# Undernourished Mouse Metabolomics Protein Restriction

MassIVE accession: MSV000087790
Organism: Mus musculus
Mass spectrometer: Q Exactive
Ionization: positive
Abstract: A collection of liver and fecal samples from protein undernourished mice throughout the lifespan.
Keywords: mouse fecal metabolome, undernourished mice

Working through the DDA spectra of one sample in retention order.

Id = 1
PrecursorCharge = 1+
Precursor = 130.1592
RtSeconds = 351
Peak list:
[57.070, 0.07] [C4H9+ (loss of C4H11N)]
[74.024, 0.06]
[74.096, 0.10] [C4H12N+ (loss of C4H8)]
[87.004, 0.09]
[88.112, 0.58] [C5H14N+ (loss of C3H6)]
[130.159, 1.00] [C8H20N+ precursor]
Interpretation: The ion is C8H20N+. (p = 1.00)

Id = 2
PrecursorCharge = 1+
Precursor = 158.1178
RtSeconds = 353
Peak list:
[55.935, 0.09]
[56.050, 0.31] [C3H6N+]
[69.070, 0.26] [C5H9+ (loss of C3H7NO2)]
[70.065, 0.08] [C4H8N+ (loss of C4H8O2)]
[72.081, 0.05] [C4H10N+ (loss of C4H6O2)]
[86.096, 0.34] [C5H12N+ (loss of C3H4O2)]
[95.085, 0.06] [C7H11+ (loss of CH5NO2)]
[102.055, 0.19] [C4H8NO2+ (loss of C4H8)]
[102.091, 0.07] [C5H12NO+ (loss of C3H4O)]
[112.112, 1.00] [C7H14N+ (loss of CH2O2)]
[128.950, 0.06]
[130.123, 0.05] [C7H16NO+ (loss of CO)]
[158.117, 0.15] [C8H16NO2+ precursor]
Interpretation: Likely formula C8H15NO2 ([M+H]+, ion C8H16NO2+). (p = 0.86).
Structure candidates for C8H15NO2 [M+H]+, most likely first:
- 13% 2-(ethenylamino)-4-methylpentanoic acid, C=CNC(CC(C)C)C(=O)O
- 4% 2-methyl-4-(2-methylpropyl)-1,3-oxazolidin-5-one, CC(C)CC1NC(C)OC1=O
- 83% not listed

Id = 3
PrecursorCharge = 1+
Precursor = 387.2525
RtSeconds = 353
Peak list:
[55.054, 0.04] [C4H7+]
[81.070, 0.14] [C6H9+]
[91.054, 0.06] [C7H7+]
[93.070, 0.06] [C7H9+]
[95.085, 0.11] [C7H11+]
[105.070, 0.12] [C8H9+]
[107.085, 0.04] [C8H11+]
[119.085, 0.08] [C9H11+]
[121.065, 0.08] [C8H9O+]
[121.101, 0.10] [C9H13+]
[131.085, 0.05] [C10H11+]
[133.101, 0.07] [C10H13+]
[143.085, 0.05] [C11H11+]
[145.101, 0.09] [C11H13+]
[147.117, 0.06] [C11H15+]
[157.101, 0.08] [C12H13+]
[159.080, 0.07] [C11H11O+]
[161.096, 0.05] [C11H13O+]
[169.101, 0.05] [C13H13+]
[173.096, 0.13] [C12H13O+]
[175.111, 0.11] [C12H15O+]
[187.112, 0.05] [C13H15O+]
[369.242, 1.00] [C24H33O3+ (loss of H2O)]
[387.252, 0.65] [C24H35O4+ precursor]
Interpretation: The ion is C24H35O4+. (p = 1.00)

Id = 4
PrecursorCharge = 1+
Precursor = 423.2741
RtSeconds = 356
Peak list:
[55.054, 0.07]
[67.054, 0.11]
[79.054, 0.07] [C6H7+]
[81.070, 0.14] [C6H9+]
[91.054, 0.08] [C7H7+]
[93.070, 0.25] [C7H9+]
[95.086, 0.25] [C7H11+]
[105.070, 0.16] [C8H9+]
[107.085, 0.14] [C8H11+]
[109.101, 0.08] [C8H13+]
[119.085, 0.10] [C9H11+]
[121.101, 0.11] [C9H13+]
[131.085, 0.09]
[133.101, 0.12] [C10H13+]
[135.117, 0.13] [C10H15+]
[145.101, 0.16] [C11H13+]
[147.117, 0.08] [C11H15+]
[157.101, 0.07] [C12H13+]
[159.117, 0.10] [C12H15+]
[161.133, 0.06] [C12H17+]
[199.148, 0.07] [C15H19+]
[323.236, 0.07]
[341.247, 0.17]
[351.231, 0.10]
[369.240, 0.06]
[387.253, 0.06] [C24H35O4+ (loss of 2 H2O)]
[405.263, 1.00] [C24H37O5+ (loss of H2O)]
[423.273, 0.18] [C24H39O6+ precursor]
Interpretation: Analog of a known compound (CC(CCC(=O)O)C1CCC2C3CC(=O)C4CC(O)CCC4(C)C3CCC12C); mass difference +31.9898, +O2. Formula C24H38O6, [M+H]+. The link is tentative.

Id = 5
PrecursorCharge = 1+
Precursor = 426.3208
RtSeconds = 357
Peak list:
[55.054, 0.05] [C4H7+]
[81.070, 0.13] [C6H9+]
[91.054, 0.05] [C7H7+]
[93.070, 0.08] [C7H9+]
[95.085, 0.16] [C7H11+]
[101.060, 0.05] [C5H9O2+]
[105.070, 0.12] [C8H9+]
[107.085, 0.11] [C8H11+]
[109.101, 0.06] [C8H13+]
[119.086, 0.09] [C9H11+]
[121.101, 0.09] [C9H13+]
[131.086, 0.04] [C10H11+]
[133.101, 0.12] [C10H13+]
[145.101, 0.14] [C11H13+]
[147.117, 0.05] [C11H15+]
[157.101, 0.05] [C12H13+]
[159.117, 0.11] [C12H15+]
[161.133, 0.04] [C12H17+]
[171.117, 0.07] [C13H15+]
[173.132, 0.06] [C13H17+]
[187.149, 0.05]
[199.147, 0.05] [C15H19+]
[213.164, 0.07] [C16H21+]
[247.168, 0.04]
[261.184, 0.06]
[337.250, 0.07]
[355.262, 1.00] [C24H35O2+ (loss of H9NO3)]
[373.273, 0.70] [C24H37O3+ (loss of 2 H2O + NH3)]
Interpretation: Neutral formula C24H40O5 ([M+NH4]+); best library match cholic acid, SMILES CC(CCC(=O)O)C1CCC2C3C(O)CC4CC(O)CCC4(C)C3CC(O)C12C.

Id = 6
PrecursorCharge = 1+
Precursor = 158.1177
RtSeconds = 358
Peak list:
[55.935, 0.07]
[56.050, 0.37] [C3H6N+]
[69.070, 0.25] [C5H9+ (loss of C3H7NO2)]
[70.065, 0.09] [C4H8N+ (loss of C4H8O2)]
[72.081, 0.06] [C4H10N+ (loss of C4H6O2)]
[86.096, 0.45] [C5H12N+ (loss of C3H4O2)]
[102.055, 0.21] [C4H8NO2+ (loss of C4H8)]
[106.888, 0.04]
[112.112, 1.00] [C7H14N+ (loss of CH2O2)]
[128.951, 0.10]
[130.122, 0.08] [C7H16NO+ (loss of CO)]
[158.117, 0.21] [C8H16NO2+ precursor]
Interpretation: Likely formula C8H15NO2 ([M+H]+, ion C8H16NO2+). (p = 0.86).
Structure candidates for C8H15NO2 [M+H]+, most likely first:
- 13% 2-(ethenylamino)-4-methylpentanoic acid, C=CNC(CC(C)C)C(=O)O
- 4% 2-methyl-4-(2-methylpropyl)-1,3-oxazolidin-5-one, CC(C)CC1NC(C)OC1=O
- 83% not listed

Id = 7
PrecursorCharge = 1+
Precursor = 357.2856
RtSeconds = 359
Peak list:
[57.070, 0.07] [C4H9+]
[60.056, 0.08]
[61.912, 0.03]
[70.065, 0.36] [C4H8N+]
[72.081, 0.04] [C4H10N+]
[81.070, 0.04] [C6H9+]
[95.060, 0.05] [C5H7N2+]
[112.087, 0.11] [C5H10N3+]
[115.086, 0.09] [C5H11N2O+]
[116.071, 0.17] [C5H10NO2+]
[149.082, 0.04]
[149.094, 0.04]
[158.092, 0.25] [C6H12N3O2+]
[175.119, 0.13] [C6H15N4O2+]
[179.834, 0.05]
[289.828, 0.05]
[297.253, 0.04] [C17H33N2O2+ (loss of CH4N2O)]
[298.239, 0.10] [C17H32NO3+ (loss of CH5N3)]
[357.285, 1.00] [C18H37N4O3+ precursor]
Interpretation: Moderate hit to Arg-C12:0, C(C)CCCCCCCCCC(=O)NC(CCCN=C(N)N)C(=O)O; C18H36N4O3 as [M+H]+. The formula is firmer than the structure. Chain isomers are possible.

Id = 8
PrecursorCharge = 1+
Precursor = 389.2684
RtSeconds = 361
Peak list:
[79.054, 0.07] [C6H7+]
[81.070, 0.18] [C6H9+]
[93.070, 0.12] [C7H9+]
[95.085, 0.18] [C7H11+]
[105.070, 0.12] [C8H9+]
[107.085, 0.12] [C8H11+]
[109.065, 0.07] [C7H9O+]
[119.086, 0.12] [C9H11+]
[121.065, 0.17] [C8H9O+]
[121.101, 0.06] [C9H13+]
[123.080, 0.05] [C8H11O+]
[133.100, 0.06] [C10H13+]
[135.080, 0.05] [C9H11O+]
[135.117, 0.16] [C10H15+]
[145.101, 0.05] [C11H13+]
[147.117, 0.06] [C11H15+]
[149.133, 0.05] [C11H17+]
[157.101, 0.16] [C12H13+]
[159.117, 0.11] [C12H15+]
[169.102, 0.05]
[173.132, 0.06] [C13H17+]
[175.111, 0.16] [C12H15O+]
[177.128, 0.08] [C12H17O+]
[189.127, 0.05] [C13H17O+]
[335.237, 0.06] [C24H31O+ (loss of 3 H2O)]
[353.245, 0.17]
[371.257, 1.00] [C24H35O3+ (loss of H2O)]
[389.267, 0.34] [C24H37O4+ precursor]
Interpretation: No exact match. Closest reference: ChenoDeoxyCholic acid, CC(CCC(=O)O)C1CCC2C3C(O)CC4CC(O)CCC4(C)C3CCC12C ([M+H-H2O]+ 375.2894), shifted by +13.9793 (+O -H2). Ion formula C24H37O4+. Suggests CH2 oxidized to a carbonyl. Treat the relationship as a lead only.

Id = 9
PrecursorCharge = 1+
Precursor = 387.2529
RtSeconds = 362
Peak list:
[66.917, 0.06]
[79.054, 0.11] [C6H7+]
[81.070, 0.17] [C6H9+]
[83.049, 0.09] [C5H7O+]
[91.054, 0.08] [C7H7+]
[93.070, 0.09] [C7H9+]
[95.086, 0.15] [C7H11+]
[105.070, 0.21] [C8H9+]
[119.086, 0.09] [C9H11+]
[121.101, 0.12] [C9H13+]
[131.086, 0.07] [C10H11+]
[132.000, 0.06]
[135.118, 0.07] [C10H15+]
[157.101, 0.08] [C12H13+]
[159.117, 0.07] [C12H15+]
[166.140, 0.06]
[173.096, 0.15] [C12H13O+]
[175.112, 0.12] [C12H15O+]
[177.126, 0.08]
[215.143, 0.06] [C15H19O+]
[351.232, 0.09] [C24H31O2+ (loss of 2 H2O)]
[369.241, 1.00] [C24H33O3+ (loss of H2O)]
[387.253, 0.64] [C24H35O4+ precursor]
Interpretation: The ion is C24H35O4+. (p = 1.00)

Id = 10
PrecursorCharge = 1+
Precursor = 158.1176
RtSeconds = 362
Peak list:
[55.934, 0.06]
[56.050, 0.45] [C3H6N+]
[57.070, 0.06] [C4H9+]
[69.070, 0.27] [C5H9+ (loss of C3H7NO2)]
[70.065, 0.11] [C4H8N+ (loss of C4H8O2)]
[86.096, 0.39] [C5H12N+ (loss of C3H4O2)]
[95.085, 0.05] [C7H11+ (loss of CH5NO2)]
[102.055, 0.26] [C4H8NO2+ (loss of C4H8)]
[102.091, 0.14] [C5H12NO+ (loss of C3H4O)]
[112.112, 1.00] [C7H14N+ (loss of CH2O2)]
[128.951, 0.05]
[130.123, 0.10] [C7H16NO+ (loss of CO)]
[143.917, 0.05]
[158.117, 0.16] [C8H16NO2+ precursor]
Interpretation: Likely formula C8H15NO2 ([M+H]+, ion C8H16NO2+). (p = 0.86).
Structure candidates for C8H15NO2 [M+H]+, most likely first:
- 13% 2-(ethenylamino)-4-methylpentanoic acid, C=CNC(CC(C)C)C(=O)O
- 4% 2-methyl-4-(2-methylpropyl)-1,3-oxazolidin-5-one, CC(C)CC1NC(C)OC1=O
- 83% not listed

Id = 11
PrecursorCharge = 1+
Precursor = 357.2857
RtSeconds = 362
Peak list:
[57.070, 0.08] [C4H9+]
[60.056, 0.06]
[67.054, 0.02] [C5H7+]
[70.065, 0.40] [C4H8N+]
[71.085, 0.06] [C5H11+]
[72.081, 0.04] [C4H10N+]
[81.070, 0.05] [C6H9+]
[82.030, 0.02]
[83.085, 0.03] [C6H11+]
[95.086, 0.04] [C7H11+]
[97.076, 0.04] [C5H9N2+]
[97.101, 0.03] [C7H13+]
[109.101, 0.05] [C8H13+]
[112.087, 0.12] [C5H10N3+]
[115.087, 0.12] [C5H11N2O+]
[116.071, 0.19] [C5H10NO2+]
[130.098, 0.03] [C5H12N3O+]
[141.879, 0.02]
[158.093, 0.21] [C6H12N3O2+]
[175.119, 0.16] [C6H15N4O2+]
[215.024, 0.02]
[297.252, 0.03] [C17H33N2O2+ (loss of CH4N2O)]
[298.237, 0.05] [C17H32NO3+ (loss of CH5N3)]
[340.260, 0.05] [C18H34N3O3+ (loss of NH3)]
[357.285, 1.00] [C18H37N4O3+ precursor]
Interpretation: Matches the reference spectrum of Arg-C12:0. Formula C18H36N4O3, ion [M+H]+, structure CCCCCCCCCCCC(=O)NC(CCCN=C(N)N)C(=O)O. Branching and double-bond position are not determined by this spectrum.

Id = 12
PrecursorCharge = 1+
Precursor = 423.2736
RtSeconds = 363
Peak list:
[55.054, 0.08] [C4H7+]
[67.054, 0.12] [C5H7+]
[79.054, 0.09] [C6H7+]
[81.070, 0.17] [C6H9+]
[91.054, 0.07] [C7H7+]
[93.070, 0.26] [C7H9+]
[95.085, 0.38] [C7H11+]
[101.060, 0.06] [C5H9O2+]
[105.070, 0.23] [C8H9+]
[107.086, 0.14] [C8H11+]
[119.085, 0.13] [C9H11+]
[121.101, 0.17] [C9H13+]
[131.086, 0.12] [C10H11+]
[133.101, 0.12] [C10H13+]
[135.117, 0.07] [C10H15+]
[143.086, 0.06] [C11H11+]
[145.101, 0.17] [C11H13+]
[147.117, 0.09] [C11H15+]
[149.133, 0.06] [C11H17+]
[157.101, 0.07] [C12H13+]
[159.117, 0.09] [C12H15+]
[161.132, 0.04] [C12H17+]
[185.133, 0.06] [C14H17+]
[341.247, 0.14] [C23H33O2+ (loss of CH6O4)]
[351.233, 0.08] [C24H31O2+ (loss of H8O4)]
[369.241, 0.10] [C24H33O3+ (loss of 3 H2O)]
[405.263, 1.00] [C24H37O5+ (loss of H2O)]
[423.273, 0.16] [C24H39O6+ precursor]
Interpretation: Best ion formula, uncertain: C24H39O6+. (p = 0.79)

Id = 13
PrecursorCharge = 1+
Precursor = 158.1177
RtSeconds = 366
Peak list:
[56.050, 0.10] [C3H6N+]
[57.070, 0.46] [C4H9+]
[69.070, 0.06] [C5H9+ (loss of C3H7NO2)]
[86.096, 0.09] [C5H12N+ (loss of C3H4O2)]
[102.055, 0.05] [C4H8NO2+ (loss of C4H8)]
[102.091, 1.00] [C5H12NO+ (loss of C3H4O)]
[112.112, 0.23] [C7H14N+ (loss of CH2O2)]
Interpretation: Likely formula C8H15NO2 ([M+H]+, ion C8H16NO2+). (p = 0.83)

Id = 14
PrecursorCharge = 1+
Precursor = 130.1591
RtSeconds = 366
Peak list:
[57.070, 0.07] [C4H9+ (loss of C4H11N)]
[74.024, 0.04]
[74.096, 0.08] [C4H12N+ (loss of C4H8)]
[77.999, 0.04]
[84.081, 0.02]
[87.004, 0.14]
[88.112, 0.58] [C5H14N+ (loss of C3H6)]
[113.964, 0.04]
[130.159, 1.00] [C8H20N+ precursor]
Interpretation: The ion is C8H20N+. (p = 1.00)

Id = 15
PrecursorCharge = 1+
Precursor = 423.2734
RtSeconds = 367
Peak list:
[55.054, 0.09] [C4H7+]
[67.054, 0.12] [C5H7+]
[79.054, 0.09] [C6H7+]
[81.070, 0.16] [C6H9+]
[85.065, 0.07] [C5H9O+]
[91.054, 0.15] [C7H7+]
[93.070, 0.40] [C7H9+]
[95.085, 0.33] [C7H11+]
[105.070, 0.21] [C8H9+]
[107.085, 0.23] [C8H11+]
[109.101, 0.12] [C8H13+]
[119.085, 0.11] [C9H11+]
[121.101, 0.16] [C9H13+]
[131.085, 0.08] [C10H11+]
[133.101, 0.18] [C10H13+]
[135.117, 0.15] [C10H15+]
[143.085, 0.11] [C11H11+]
[145.101, 0.19] [C11H13+]
[147.117, 0.10] [C11H15+]
[159.117, 0.11] [C12H15+]
[171.116, 0.12] [C13H15+]
[323.236, 0.09] [C23H31O+]
[341.247, 0.21] [C23H33O2+ (loss of CH6O4)]
[351.229, 0.11]
[359.255, 0.09]
[387.251, 0.07] [C24H35O4+ (loss of 2 H2O)]
[405.263, 1.00] [C24H37O5+ (loss of H2O)]
[423.271, 0.18] [C24H39O6+ precursor]
Interpretation: Likely formula C24H38O6 ([M+H]+, ion C24H39O6+). (p = 0.78)

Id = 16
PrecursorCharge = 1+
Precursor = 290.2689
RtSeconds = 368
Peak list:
[56.050, 0.11] [C3H6N+]
[57.070, 0.07] [C4H9+]
[58.065, 0.06] [C3H8N+]
[60.044, 0.01] [C2H6NO+]
[62.058, 0.01]
[63.076, 0.01]
[71.085, 0.04] [C5H11+]
[74.060, 0.08] [C3H8NO+]
[88.076, 0.31] [C4H10NO+]
[118.086, 0.05] [C5H12NO2+]
[122.081, 0.05] [C4H12NO3+]
[188.109, 0.01]
[242.248, 0.32] [C15H32NO+ (loss of CH4O2)]
[272.258, 0.02] [C16H34NO2+ (loss of H2O)]
[290.269, 1.00] [C16H36NO3+ precursor]
Interpretation: Likely formula C16H35NO3 ([M+H]+, ion C16H36NO3+). (p = 0.89).
Structure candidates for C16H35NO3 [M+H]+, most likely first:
- 49% N,N-bis(2-hydroxyethyl)dodecan-1-amine oxide, CCCCCCCCCCCC[N+]([O-])(CCO)CCO
- 51% not listed

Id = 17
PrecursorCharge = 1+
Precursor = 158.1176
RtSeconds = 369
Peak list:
[56.050, 0.26] [C3H6N+]
[57.070, 0.43] [C4H9+]
[69.070, 0.17] [C5H9+ (loss of C3H7NO2)]
[70.065, 0.04] [C4H8N+ (loss of C4H8O2)]
[86.096, 0.27] [C5H12N+ (loss of C3H4O2)]
[102.055, 0.15] [C4H8NO2+ (loss of C4H8)]
[102.091, 1.00] [C5H12NO+ (loss of C3H4O)]
[112.112, 0.60] [C7H14N+ (loss of CH2O2)]
[130.122, 0.05] [C7H16NO+ (loss of CO)]
[158.118, 0.09] [C8H16NO2+ precursor]
Interpretation: Likely formula C8H15NO2 ([M+H]+, ion C8H16NO2+). (p = 0.91)

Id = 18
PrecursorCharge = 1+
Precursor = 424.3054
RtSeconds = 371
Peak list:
[81.070, 0.05] [C6H9+]
[95.086, 0.05] [C7H11+]
[101.059, 0.04]
[105.070, 0.06] [C8H9+]
[107.085, 0.05] [C8H11+]
[119.086, 0.05] [C9H11+]
[143.086, 0.05] [C11H11+]
[145.101, 0.09] [C11H13+]
[147.117, 0.07] [C11H15+]
[157.101, 0.07] [C12H13+]
[159.116, 0.07] [C12H15+]
[211.148, 0.08] [C16H19+]
[237.165, 0.04]
[265.194, 0.05]
[335.235, 0.14]
[353.247, 0.36] [C24H33O2+ (loss of H9NO3)]
[371.257, 1.00] [C24H35O3+ (loss of 2 H2O + NH3)]
[389.267, 0.12]
[424.306, 0.18] [C24H42NO5+ precursor]
Interpretation: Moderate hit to 3-Dehydrocholic acid, CC12CCC(=O)CC1CC(O)C1C2CC(O)C2(C)C(C(C)CCC(=O)O)CCC12; C24H38O5 as [M+NH4]+. The formula is firmer than the structure.

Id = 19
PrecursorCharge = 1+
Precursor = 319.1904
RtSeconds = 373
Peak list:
[52.055, 0.05]
[55.054, 0.08] [C4H7+]
[64.942, 0.07]
[67.054, 0.06] [C5H7+]
[69.070, 0.06] [C5H9+]
[79.054, 0.08] [C6H7+]
[81.070, 0.11] [C6H9+]
[83.085, 0.05] [C6H11+]
[91.054, 0.06] [C7H7+]
[93.070, 0.14] [C7H9+]
[95.085, 0.06] [C7H11+]
[97.101, 0.09] [C7H13+]
[107.085, 0.10] [C8H11+]
[119.086, 0.08] [C9H11+]
[121.101, 0.09] [C9H13+]
[137.096, 0.13] [C9H13O+]
[149.096, 0.15] [C10H13O+]
[151.075, 0.07] [C9H11O2+]
[157.101, 0.08] [C12H13+]
[165.091, 1.00] [C10H13O2+]
[189.091, 0.08] [C12H13O2+]
[191.106, 0.07] [C12H15O2+]
[203.106, 0.28] [C13H15O2+]
[205.121, 0.09] [C13H17O2+]
[283.168, 0.12] [C19H23O2+ (loss of 2 H2O)]
[301.180, 0.31] [C19H25O3+ (loss of H2O)]
[301.212, 0.09]
Interpretation: The ion is C19H27O4+. (p = 1.00)

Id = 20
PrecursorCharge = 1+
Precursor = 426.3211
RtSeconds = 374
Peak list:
[81.070, 0.09] [C6H9+]
[93.070, 0.06] [C7H9+]
[95.086, 0.08] [C7H11+]
[105.070, 0.10] [C8H9+]
[107.085, 0.09] [C8H11+]
[109.101, 0.04] [C8H13+]
[119.085, 0.09] [C9H11+]
[121.101, 0.05] [C9H13+]
[133.101, 0.08] [C10H13+]
[145.101, 0.10] [C11H13+]
[147.117, 0.07] [C11H15+]
[157.101, 0.05] [C12H13+]
[159.117, 0.09] [C12H15+]
[171.117, 0.05] [C13H15+]
[173.133, 0.04] [C13H17+]
[185.132, 0.06] [C14H17+]
[199.148, 0.08] [C15H19+]
[213.164, 0.10] [C16H21+]
[227.179, 0.04] [C17H23+]
[239.179, 0.05]
[245.153, 0.05]
[337.252, 0.06] [C24H33O+ (loss of H11NO4)]
[355.262, 1.00] [C24H35O2+ (loss of H9NO3)]
[373.273, 0.48] [C24H37O3+ (loss of 2 H2O + NH3)]
Interpretation: [M+NH4]+, C24H40O5, CC(CCC(=O)O)C1CCC2C3C(O)CC4CC(O)CCC4(C)C3CC(O)C12C, cholic acid [level 2]

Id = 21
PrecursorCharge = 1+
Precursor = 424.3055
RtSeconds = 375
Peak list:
[95.086, 0.06] [C7H11+]
[107.085, 0.04] [C8H11+]
[119.085, 0.07] [C9H11+]
[133.101, 0.06] [C10H13+]
[145.101, 0.07] [C11H13+]
[159.117, 0.05] [C12H15+]
[185.132, 0.05] [C14H17+]
[199.148, 0.05] [C15H19+]
[335.235, 0.10] [C24H31O+ (loss of H11NO4)]
[353.247, 0.28] [C24H33O2+ (loss of H9NO3)]
[371.257, 1.00] [C24H35O3+ (loss of 2 H2O + NH3)]
[389.266, 0.05]
[424.305, 0.11] [C24H42NO5+ precursor]
Interpretation: Tentative: 3-Dehydrocholic acid (C24H38O5, [M+NH4]+), CC(CCC(=O)O)C1CCC2C3C(O)CC4CC(=O)CCC4(C)C3CC(O)C12C, or a close isomer.

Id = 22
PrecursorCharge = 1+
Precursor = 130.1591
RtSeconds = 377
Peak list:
[57.070, 0.07] [C4H9+ (loss of C4H11N)]
[74.024, 0.04]
[74.096, 0.08] [C4H12N+ (loss of C4H8)]
[77.999, 0.02]
[87.004, 0.16]
[88.112, 0.59] [C5H14N+ (loss of C3H6)]
[113.963, 0.03]
[130.159, 1.00] [C8H20N+ precursor]
Interpretation: The ion is C8H20N+. (p = 1.00)
